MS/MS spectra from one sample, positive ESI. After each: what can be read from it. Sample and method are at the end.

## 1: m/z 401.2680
401.2691  1.000 = C25H37O4+ (precursor), 257.1537  0.160 = C17H21O2+, 201.0912  0.135 = C13H13O2+, 285.2215  0.083 = C20H29O+, 313.2165  0.073 = C21H29O2+ (C4H8O2 lost)
146.9334  0.064, 109.1016  0.038 = C8H13+, 147.1168  0.031 = C11H15+, 229.1582  0.031, 173.0960  0.026 = C12H13O+
95.0860  0.025 = C7H11+, 107.0857  0.023 = C8H11+, 133.1014  0.022, 233.0068  0.020, 81.0705  0.020 = C6H9+
119.0858  0.020 = C9H11+, 105.0704  0.019 = C8H9+, 121.1015  0.018, 145.1013  0.018 = C11H13+, 155.1067  0.016 = C9H15O2+
183.0808  0.015 = C13H11O+, 93.0703  0.014 = C7H9+
Ion formula probably C25H37O4+. Confidence 0.78. RT 10.8 min.

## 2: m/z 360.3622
360.3625  1.000 = C25H46N+ (precursor), 91.0548  0.473 = C7H7+, 268.2998  0.285 = C18H38N+ (C7H8 lost), 85.0652  0.017, 119.0860  0.007
90.0556  0.006
Cetalkonium, CCCCCCCCCCCCCCCC[N+](C)(C)Cc1ccccc1 or a close isomer (C25H46N, [M]+). Likely class: Benzene and substituted derivatives. Confidence 0.97. RT 10.9 min.
Structure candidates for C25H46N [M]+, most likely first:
- 0.48 Cetalkonium, CCCCCCCCCCCCCCCC[N+](C)(C)Cc1ccccc1
- 0.52 other

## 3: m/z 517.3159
237.1121  1.000 = C13H17O4+, 209.1172  0.838 = C12H17O3+, 293.1751  0.137 = C17H25O4+, 461.2549  0.121 = C26H37O7+ (C4H8 lost), 191.1068  0.078 = C12H15O2+
153.0548  0.078 = C8H9O3+, 517.3122  0.063 = C30H45O7+ (precursor), 181.0501  0.060 = C9H9O4+, 107.0860  0.049 = C8H11+, 95.0862  0.047 = C7H11+
121.1019  0.045, 97.0653  0.043 = C6H9O+, 157.1013  0.032, 207.1378  0.028, 149.0965  0.028
181.0864  0.028, 109.1017  0.026, 123.0813  0.026, 179.1431  0.024, 111.0445  0.023
219.1019  0.023, 161.1332  0.023
Ion formula C30H45O7+; adduct and structure open. Confidence 0.99. RT 11.0 min.

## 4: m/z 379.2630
133.1013  1.000, 105.0704  0.252 = C8H9+, 111.0445  0.191 = C6H7O2+, 157.1014  0.184 = C12H13+, 119.0862  0.183 = C9H11+
171.1171  0.172 = C13H15+, 145.1014  0.157 = C11H13+, 121.1017  0.138, 161.0963  0.134 = C11H13O+, 107.0860  0.130 = C8H11+
159.1170  0.118 = C12H15+, 131.0857  0.114 = C10H11+, 109.1017  0.113 = C8H13+, 81.0706  0.111 = C6H9+, 95.0862  0.108 = C7H11+
185.1328  0.103 = C14H17+, 347.2380  0.096 = C25H31O+ (CH4O lost), 231.1377  0.092 = C15H19O2+, 189.1285  0.088 = C13H17O+, 173.1328  0.083 = C13H17+
93.0706  0.082 = C7H9+, 175.1116  0.081 = C12H15O+
Ion formula probably C26H35O2+. Confidence 0.82. RT 11.1 min.

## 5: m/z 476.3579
117.0549  1.000 = C5H9O3+, 381.2999  0.521 = C23H41O4+ (C2H9NO3 lost), 339.2895  0.441 = C21H39O3+, 95.0860  0.094 = C7H11+, 159.0654  0.078 = C7H11O4+
81.0705  0.073 = C6H9+, 83.0862  0.069 = C6H11+, 121.1015  0.060, 109.1017  0.057 = C8H13+, 97.1019  0.053 = C7H13+
123.1174  0.048 = C9H15+, 265.2532  0.046 = C18H33O+, 107.0861  0.044 = C8H11+, 135.1171  0.042 = C10H15+, 133.1017  0.033
149.1327  0.032, 95.0496  0.024, 119.0860  0.022, 441.3296  0.021, 247.2421  0.020
131.0860  0.020, 170.0800  0.018
C25H50NO7+; most likely C25H46O7 as [M+NH4]+. No structure assigned. Confidence 0.98. RT 11.1 min.
Structure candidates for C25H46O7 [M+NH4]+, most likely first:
- 0.09 CCCCCCCCCCCCCCCC(CC(=O)OC(CO)COC(C)=O)OC(C)=O
- 0.91 other

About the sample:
Source given for the study: environmental samples
MS platform: Q Exactive
Preparation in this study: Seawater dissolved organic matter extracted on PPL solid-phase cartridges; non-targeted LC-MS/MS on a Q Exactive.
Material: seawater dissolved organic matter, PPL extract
Extract: PPL solid-phase extraction
Setting: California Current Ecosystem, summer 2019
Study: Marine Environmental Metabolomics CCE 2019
